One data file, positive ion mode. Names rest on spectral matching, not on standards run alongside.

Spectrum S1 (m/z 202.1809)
202.1810|100(precursor) 186.0767|7 146.1180|3(C7H16NO2+ (C4H8 lost)) 142.0504|3 132.9703|3 103.0950|3 102.0916|45(C5H12NO+) 86.0967|2 84.0447|2 62.0606|15(C2H8NO+)
Annotation: [M+H]+ of C11H23NO2. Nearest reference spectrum 4-Hydroxy-1-(2-hydroxyethyl)-2,2,6,6-tetramethylpiperidine, C1C(O)CC(C)(C)N(CCO)C1(C)C; the fit is partial, so an isomer is as likely. It comes off at 0.3 min.

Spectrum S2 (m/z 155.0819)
155.0819|100(precursor) 137.0715|79(C7H9N2O+ (H2O lost)) 132.9588|8 131.9513|8 126.9558|8 113.9640|53 95.0605|27(C5H7N2+ (C2H4O2 lost)) 90.9479|7 72.9375|23 51.9406|8
Annotation: C7H11N2O2+; most likely C7H10N2O2 as [M+H]+. No structure assigned. It comes off at 0.3 min.

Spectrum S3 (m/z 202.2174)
202.2174|100(precursor) 184.2070|9(C12H26N+ (H2O lost)) 160.9646|3 132.9700|5 86.0967|8(C5H12N+) 72.0812|2(C4H10N+) 71.0860|2(C5H11+) 62.0606|10(C2H8NO+) 58.0658|2(C3H8N+) 57.0705|9(C4H9+)
Annotation: Composition C12H28NO+; not identified further. It comes off at 3.8 min.

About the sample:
Mass spectrometer: Q Exactive
Study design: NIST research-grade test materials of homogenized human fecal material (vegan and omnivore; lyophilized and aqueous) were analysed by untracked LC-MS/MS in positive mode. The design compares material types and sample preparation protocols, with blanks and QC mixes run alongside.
This injection: run type: blank; method: Q Exactive, C18 reverse phase, positive mode
Data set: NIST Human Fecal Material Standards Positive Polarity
